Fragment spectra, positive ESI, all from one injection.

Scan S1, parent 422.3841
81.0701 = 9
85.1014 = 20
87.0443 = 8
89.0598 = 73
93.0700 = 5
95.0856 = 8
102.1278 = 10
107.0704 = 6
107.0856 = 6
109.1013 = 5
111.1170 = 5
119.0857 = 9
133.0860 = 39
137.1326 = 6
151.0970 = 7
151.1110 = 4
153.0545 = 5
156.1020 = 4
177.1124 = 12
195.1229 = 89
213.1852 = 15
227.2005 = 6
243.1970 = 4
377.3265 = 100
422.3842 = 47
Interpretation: C23H52NO5+; most likely C23H48O5 as [M+NH4]+. No structure assigned. Class: Organooxygen compounds. RT 11.0 min.
Candidates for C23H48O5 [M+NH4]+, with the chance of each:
- 2-[2-[2-(2-pentadecoxyethoxy)ethoxy]ethoxy]ethanol, CCCCCCCCCCCCCCCOCCOCCOCCOCCO 0.45
- CCCCCCCCCCCC(C)CCOCCOCCOCCOCCO (in silico) 0.03
- none of these 0.52
Fragment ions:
- m/z 422.3842 C23H52NO5+ precursor
- m/z 377.3265 C21H45O5+ loss of C2H7N
- m/z 227.2005 C14H27O2+ loss of C9H25NO3
- m/z 213.1852 C13H25O2+
- m/z 195.1229 C8H19O5+
- m/z 156.1020 C8H14NO2+
- m/z 151.1110 C10H15O+
- m/z 151.0970 C6H15O4+
- m/z 137.1326 C10H17+
- m/z 119.0857 C9H11+
- m/z 111.1170 C8H15+
- m/z 109.1013 C8H13+
- m/z 107.0856 C8H11+
- m/z 107.0704 C4H11O3+
- m/z 95.0856 C7H11+
- m/z 93.0700 C7H9+
- m/z 87.0443 C4H7O2+
- m/z 85.1014 C6H13+
- m/z 81.0701 C6H9+

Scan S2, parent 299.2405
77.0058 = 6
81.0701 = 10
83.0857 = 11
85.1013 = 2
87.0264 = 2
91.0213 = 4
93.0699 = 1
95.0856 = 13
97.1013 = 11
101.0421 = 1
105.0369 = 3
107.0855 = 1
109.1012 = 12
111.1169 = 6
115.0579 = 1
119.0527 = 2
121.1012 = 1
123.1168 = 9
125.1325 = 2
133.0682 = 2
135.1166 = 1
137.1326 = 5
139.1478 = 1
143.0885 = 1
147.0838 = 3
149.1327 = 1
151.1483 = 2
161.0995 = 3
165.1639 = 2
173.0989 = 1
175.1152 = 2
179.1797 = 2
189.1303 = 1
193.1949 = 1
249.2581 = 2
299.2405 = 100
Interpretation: C18H35OS+; most likely C18H34OS as [M+H]+. No structure assigned. RT 11.1 min.
Fragment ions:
- m/z 299.2405 C18H35OS+ precursor
- m/z 249.2581 C18H33+ loss of H2OS
- m/z 193.1949 C14H25+ loss of C4H10OS
- m/z 189.1303 C10H21OS+ loss of C8H14
- m/z 179.1797 C13H23+ loss of C5H12OS
- m/z 175.1152 C9H19OS+ loss of C9H16
- m/z 173.0989 C9H17OS+ loss of C9H18
- m/z 165.1639 C12H21+ loss of C6H14OS
- m/z 161.0995 C8H17OS+ loss of C10H18
- m/z 151.1483 C11H19+ loss of C7H16OS
- m/z 149.1327 C11H17+ loss of C7H18OS
- m/z 147.0838 C7H15OS+ loss of C11H20
- m/z 143.0885 C8H15S+ loss of C10H20O
- m/z 139.1478 C10H19+ loss of C8H16OS
- m/z 137.1326 C10H17+ loss of C8H18OS
- m/z 135.1166 C10H15+ loss of C8H20OS
- m/z 133.0682 C6H13OS+ loss of C12H22
- m/z 125.1325 C9H17+ loss of C9H18OS
- m/z 123.1168 C9H15+ loss of C9H20OS
- m/z 121.1012 C9H13+ loss of C9H22OS
- m/z 119.0527 C5H11OS+ loss of C13H24
- m/z 115.0579 C6H11S+ loss of C12H24O
- m/z 111.1169 C8H15+ loss of C10H20OS
- m/z 109.1012 C8H13+ loss of C10H22OS
- m/z 107.0855 C8H11+ loss of C10H24OS
- m/z 105.0369 C4H9OS+ loss of C14H26
- m/z 101.0421 C5H9S+ loss of C13H26O
- m/z 97.1013 C7H13+
- m/z 95.0856 C7H11+
- m/z 93.0699 C7H9+
- m/z 91.0213 C3H7OS+
- m/z 87.0264 C4H7S+
- m/z 85.1013 C6H13+
- m/z 83.0857 C6H11+
- m/z 81.0701 C6H9+
- m/z 77.0058 C2H5OS+

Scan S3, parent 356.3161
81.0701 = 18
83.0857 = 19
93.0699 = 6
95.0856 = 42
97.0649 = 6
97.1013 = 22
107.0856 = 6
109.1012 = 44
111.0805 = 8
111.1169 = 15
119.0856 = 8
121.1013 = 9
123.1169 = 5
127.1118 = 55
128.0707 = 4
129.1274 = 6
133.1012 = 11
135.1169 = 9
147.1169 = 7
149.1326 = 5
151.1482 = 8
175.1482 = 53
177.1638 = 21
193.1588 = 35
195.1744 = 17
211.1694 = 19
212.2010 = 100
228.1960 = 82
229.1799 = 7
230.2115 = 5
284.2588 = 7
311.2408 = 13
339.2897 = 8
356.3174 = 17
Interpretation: Ion formula C21H42NO3+; adduct and structure open. RT 11.1 min.
Fragment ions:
- m/z 356.3174 C21H42NO3+ precursor
- m/z 339.2897 C21H39O3+ loss of NH3
- m/z 284.2588 C17H34NO2+ loss of C4H8O
- m/z 230.2115 C13H28NO2+ loss of C8H14O
- m/z 229.1799 C13H25O3+ loss of C8H17N
- m/z 228.1960 C13H26NO2+ loss of C8H16O
- m/z 212.2010 C13H26NO+ loss of C8H16O2
- m/z 211.1694 C13H23O2+ loss of C8H19NO
- m/z 195.1744 C13H23O+ loss of C8H19NO2
- m/z 193.1588 C13H21O+ loss of C8H21NO2
- m/z 177.1638 C13H21+ loss of C8H21NO3
- m/z 175.1482 C13H19+ loss of C8H23NO3
- m/z 151.1482 C11H19+
- m/z 149.1326 C11H17+
- m/z 147.1169 C11H15+
- m/z 135.1169 C10H15+
- m/z 133.1012 C10H13+
- m/z 129.1274 C8H17O+
- m/z 128.0707 C6H10NO2+
- m/z 127.1118 C8H15O+
- m/z 123.1169 C9H15+
- m/z 121.1013 C9H13+
- m/z 119.0856 C9H11+
- m/z 111.1169 C8H15+
- m/z 111.0805 C7H11O+
- m/z 109.1012 C8H13+
- m/z 107.0856 C8H11+
- m/z 97.1013 C7H13+
- m/z 97.0649 C6H9O+
- m/z 95.0856 C7H11+
- m/z 93.0699 C7H9+
- m/z 83.0857 C6H11+
- m/z 81.0701 C6H9+

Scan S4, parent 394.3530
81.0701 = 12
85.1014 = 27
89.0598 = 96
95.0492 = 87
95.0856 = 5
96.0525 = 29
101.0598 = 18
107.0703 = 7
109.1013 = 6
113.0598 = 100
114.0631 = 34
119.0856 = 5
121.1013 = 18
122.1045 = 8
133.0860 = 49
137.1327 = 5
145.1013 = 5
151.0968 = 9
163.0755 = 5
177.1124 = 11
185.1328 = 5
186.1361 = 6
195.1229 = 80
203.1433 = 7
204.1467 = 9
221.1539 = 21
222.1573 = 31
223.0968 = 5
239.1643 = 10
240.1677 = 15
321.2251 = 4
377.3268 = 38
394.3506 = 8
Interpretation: C21H48NO5+; most likely C21H44O5 as [M+NH4]+. No structure assigned. Class: Organooxygen compounds. RT 11.1 min.
Fragment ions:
- m/z 394.3506 C21H48NO5+ precursor
- m/z 377.3268 C21H45O5+ loss of NH3
- m/z 195.1229 C8H19O5+ loss of C13H29N
- m/z 151.0968 C6H15O4+
- m/z 145.1013 C11H13+
- m/z 137.1327 C10H17+
- m/z 121.1013 C9H13+
- m/z 119.0856 C9H11+
- m/z 113.0598 C6H9O2+
- m/z 109.1013 C8H13+
- m/z 107.0703 C4H11O3+
- m/z 101.0598 C5H9O2+
- m/z 95.0856 C7H11+
- m/z 95.0492 C6H7O+
- m/z 85.1014 C6H13+
- m/z 81.0701 C6H9+

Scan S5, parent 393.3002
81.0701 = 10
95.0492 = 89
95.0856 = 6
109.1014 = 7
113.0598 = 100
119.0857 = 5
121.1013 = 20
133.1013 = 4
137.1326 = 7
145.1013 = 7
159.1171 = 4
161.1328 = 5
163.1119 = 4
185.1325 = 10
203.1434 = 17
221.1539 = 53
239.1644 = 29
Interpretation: Ion formula C24H41O4+; adduct and structure open. RT 11.1 min.
Fragment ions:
- m/z 239.1644 C14H23O3+ loss of C10H18O
- m/z 221.1539 C14H21O2+ loss of C10H20O2
- m/z 203.1434 C14H19O+ loss of C10H22O3
- m/z 185.1325 C14H17+
- m/z 163.1119 C11H15O+
- m/z 161.1328 C12H17+
- m/z 159.1171 C12H15+
- m/z 145.1013 C11H13+
- m/z 137.1326 C10H17+
- m/z 133.1013 C10H13+
- m/z 121.1013 C9H13+
- m/z 119.0857 C9H11+
- m/z 113.0598 C6H9O2+
- m/z 109.1014 C8H13+
- m/z 95.0856 C7H11+
- m/z 95.0492 C6H7O+
- m/z 81.0701 C6H9+

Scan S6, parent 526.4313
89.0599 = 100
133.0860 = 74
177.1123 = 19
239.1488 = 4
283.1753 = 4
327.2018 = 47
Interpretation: C27H60NO8+; most likely C27H56O8 as [M+NH4]+. No structure assigned. Class: Organooxygen compounds. RT 11.1 min.
Candidates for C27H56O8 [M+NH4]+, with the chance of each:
- CCCCCCCCCCCCCOCCOCCOCCOCCOCCOCCOCCO 0.19
- CCCCCCCCCCCC(C)OCCOCCOCCOCCOCCOCCOCCO (in silico) 0.10
- none of these 0.71
Fragment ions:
- m/z 327.2018 C14H31O8+ loss of C13H29N
- m/z 283.1753 C12H27O7+
- m/z 239.1488 C10H23O6+

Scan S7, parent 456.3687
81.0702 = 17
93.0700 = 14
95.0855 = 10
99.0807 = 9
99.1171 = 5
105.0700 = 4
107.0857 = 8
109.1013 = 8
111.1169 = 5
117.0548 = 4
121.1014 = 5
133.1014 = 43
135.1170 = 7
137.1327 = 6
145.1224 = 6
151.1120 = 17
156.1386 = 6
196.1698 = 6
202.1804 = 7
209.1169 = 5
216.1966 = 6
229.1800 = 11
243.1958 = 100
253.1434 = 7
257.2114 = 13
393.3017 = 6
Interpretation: Ion formula C26H50NO5+; adduct and structure open. RT 11.2 min.
Fragment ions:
- m/z 393.3017 C24H41O4+ loss of C2H9NO
- m/z 257.2114 C15H29O3+ loss of C11H21NO2
- m/z 243.1958 C14H27O3+
- m/z 229.1800 C13H25O3+
- m/z 216.1966 C12H26NO2+
- m/z 209.1169 C12H17O3+
- m/z 202.1804 C11H24NO2+
- m/z 196.1698 C12H22NO+
- m/z 156.1386 C9H18NO+
- m/z 151.1120 C10H15O+
- m/z 145.1224 C8H17O2+
- m/z 137.1327 C10H17+
- m/z 135.1170 C10H15+
- m/z 133.1014 C10H13+
- m/z 121.1014 C9H13+
- m/z 117.0548 C5H9O3+
- m/z 111.1169 C8H15+
- m/z 109.1013 C8H13+
- m/z 107.0857 C8H11+
- m/z 105.0700 C8H9+
- m/z 99.1171 C7H15+
- m/z 99.0807 C6H11O+
- m/z 95.0855 C7H11+
- m/z 93.0700 C7H9+
- m/z 81.0702 C6H9+

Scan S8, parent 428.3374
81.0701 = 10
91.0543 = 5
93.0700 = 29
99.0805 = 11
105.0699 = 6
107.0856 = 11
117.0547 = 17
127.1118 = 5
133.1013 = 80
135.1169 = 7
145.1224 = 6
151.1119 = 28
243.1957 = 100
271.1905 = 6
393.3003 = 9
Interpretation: Ion formula C24H46NO5+; adduct and structure open. RT 11.2 min.
Fragment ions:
- m/z 393.3003 C24H41O4+ loss of H2O + NH3
- m/z 271.1905 C15H27O4+ loss of C9H19NO
- m/z 243.1957 C14H27O3+ loss of C10H19NO2
- m/z 151.1119 C10H15O+
- m/z 145.1224 C8H17O2+
- m/z 135.1169 C10H15+
- m/z 133.1013 C10H13+
- m/z 127.1118 C8H15O+
- m/z 117.0547 C5H9O3+
- m/z 107.0856 C8H11+
- m/z 105.0699 C8H9+
- m/z 99.0805 C6H11O+
- m/z 93.0700 C7H9+
- m/z 91.0543 C7H7+
- m/z 81.0701 C6H9+

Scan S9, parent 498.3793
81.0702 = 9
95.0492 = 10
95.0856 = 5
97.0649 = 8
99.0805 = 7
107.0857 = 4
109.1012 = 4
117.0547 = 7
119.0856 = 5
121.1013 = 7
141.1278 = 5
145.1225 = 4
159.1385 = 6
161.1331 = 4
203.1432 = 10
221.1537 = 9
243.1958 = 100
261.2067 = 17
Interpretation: C28H52NO6+; most likely C28H48O6 as [M+NH4]+. No structure assigned. RT 11.2 min.
Fragment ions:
- m/z 261.2067 C14H29O4+
- m/z 243.1958 C14H27O3+
- m/z 221.1537 C14H21O2+
- m/z 203.1432 C14H19O+
- m/z 161.1331 C12H17+
- m/z 159.1385 C9H19O2+
- m/z 145.1225 C8H17O2+
- m/z 141.1278 C9H17O+
- m/z 121.1013 C9H13+
- m/z 119.0856 C9H11+
- m/z 117.0547 C5H9O3+
- m/z 109.1012 C8H13+
- m/z 107.0857 C8H11+
- m/z 99.0805 C6H11O+
- m/z 97.0649 C6H9O+
- m/z 95.0856 C7H11+
- m/z 95.0492 C6H7O+
- m/z 81.0702 C6H9+

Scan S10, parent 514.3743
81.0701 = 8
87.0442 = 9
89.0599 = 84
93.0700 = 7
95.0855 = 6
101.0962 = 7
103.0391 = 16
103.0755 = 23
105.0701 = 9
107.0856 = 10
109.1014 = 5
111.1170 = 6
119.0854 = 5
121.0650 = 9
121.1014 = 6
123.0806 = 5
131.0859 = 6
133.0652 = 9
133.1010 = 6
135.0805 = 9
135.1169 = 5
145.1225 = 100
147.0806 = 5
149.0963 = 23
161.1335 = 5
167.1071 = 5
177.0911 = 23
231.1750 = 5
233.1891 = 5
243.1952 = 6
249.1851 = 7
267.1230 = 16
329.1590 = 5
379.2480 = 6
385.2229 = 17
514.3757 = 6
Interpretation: C28H52NO7+; most likely C28H48O7 as [M+NH4]+. No structure assigned. RT 11.2 min.
Fragment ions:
- m/z 514.3757 C28H52NO7+ precursor
- m/z 385.2229 C20H33O7+ loss of C8H19N
- m/z 329.1590 C16H25O7+ loss of C12H27N
- m/z 267.1230 C14H19O5+
- m/z 249.1851 C16H25O2+
- m/z 243.1952 C14H27O3+
- m/z 231.1750 C16H23O+
- m/z 177.0911 C11H13O2+
- m/z 167.1071 C10H15O2+
- m/z 161.1335 C12H17+
- m/z 149.0963 C10H13O+
- m/z 147.0806 C10H11O+
- m/z 145.1225 C8H17O2+
- m/z 135.1169 C10H15+
- m/z 135.0805 C9H11O+
- m/z 133.1010 C10H13+
- m/z 133.0652 C9H9O+
- m/z 131.0859 C10H11+
- m/z 123.0806 C8H11O+
- m/z 121.1014 C9H13+
- m/z 121.0650 C8H9O+
- m/z 119.0854 C9H11+
- m/z 111.1170 C8H15+
- m/z 109.1014 C8H13+
- m/z 107.0856 C8H11+
- m/z 105.0701 C8H9+
- m/z 103.0755 C5H11O2+
- m/z 103.0391 C4H7O3+
- m/z 101.0962 C6H13O+
- m/z 95.0855 C7H11+
- m/z 93.0700 C7H9+
- m/z 87.0442 C4H7O2+
- m/z 81.0701 C6H9+

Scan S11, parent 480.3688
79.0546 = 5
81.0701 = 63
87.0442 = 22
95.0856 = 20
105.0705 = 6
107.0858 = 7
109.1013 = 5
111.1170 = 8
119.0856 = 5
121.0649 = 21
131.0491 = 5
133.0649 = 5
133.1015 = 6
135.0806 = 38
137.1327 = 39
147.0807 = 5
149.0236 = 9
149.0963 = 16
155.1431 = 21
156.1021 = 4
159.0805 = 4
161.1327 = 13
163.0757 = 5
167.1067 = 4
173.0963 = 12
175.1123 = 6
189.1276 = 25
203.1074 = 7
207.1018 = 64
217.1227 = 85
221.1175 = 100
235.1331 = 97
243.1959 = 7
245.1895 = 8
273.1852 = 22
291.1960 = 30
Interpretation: Ion formula C28H50NO5+; adduct and structure open. RT 11.3 min.
Fragment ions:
- m/z 291.1960 C18H27O3+ loss of C10H23NO2
- m/z 245.1895 C17H25O+
- m/z 243.1959 C14H27O3+
- m/z 235.1331 C14H19O3+
- m/z 221.1175 C13H17O3+
- m/z 217.1227 C14H17O2+
- m/z 207.1018 C12H15O3+
- m/z 203.1074 C13H15O2+
- m/z 189.1276 C13H17O+
- m/z 175.1123 C12H15O+
- m/z 173.0963 C12H13O+
- m/z 167.1067 C10H15O2+
- m/z 163.0757 C10H11O2+
- m/z 161.1327 C12H17+
- m/z 159.0805 C11H11O+
- m/z 156.1021 C8H14NO2+
- m/z 155.1431 C10H19O+
- m/z 149.0963 C10H13O+
- m/z 149.0236 C8H5O3+
- m/z 147.0807 C10H11O+
- m/z 137.1327 C10H17+
- m/z 135.0806 C9H11O+
- m/z 133.1015 C10H13+
- m/z 133.0649 C9H9O+
- m/z 131.0491 C9H7O+
- m/z 121.0649 C8H9O+
- m/z 119.0856 C9H11+
- m/z 111.1170 C8H15+
- m/z 109.1013 C8H13+
- m/z 107.0858 C8H11+
- m/z 105.0705 C8H9+
- m/z 95.0856 C7H11+
- m/z 87.0442 C4H7O2+
- m/z 81.0701 C6H9+
- m/z 79.0546 C6H7+

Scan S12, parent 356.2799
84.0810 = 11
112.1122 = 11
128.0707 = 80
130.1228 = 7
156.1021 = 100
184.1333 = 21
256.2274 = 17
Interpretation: Ion formula C20H38NO4+; adduct and structure open. RT 11.3 min.
Fragment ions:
- m/z 256.2274 C15H30NO2+ loss of C5H8O2
- m/z 184.1333 C10H18NO2+ loss of C10H20O2
- m/z 156.1021 C8H14NO2+
- m/z 130.1228 C7H16NO+
- m/z 128.0707 C6H10NO2+
- m/z 112.1122 C7H14N+
- m/z 84.0810 C5H10N+

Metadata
Source given for the study: environmental samples
Instrument: Q Exactive
Study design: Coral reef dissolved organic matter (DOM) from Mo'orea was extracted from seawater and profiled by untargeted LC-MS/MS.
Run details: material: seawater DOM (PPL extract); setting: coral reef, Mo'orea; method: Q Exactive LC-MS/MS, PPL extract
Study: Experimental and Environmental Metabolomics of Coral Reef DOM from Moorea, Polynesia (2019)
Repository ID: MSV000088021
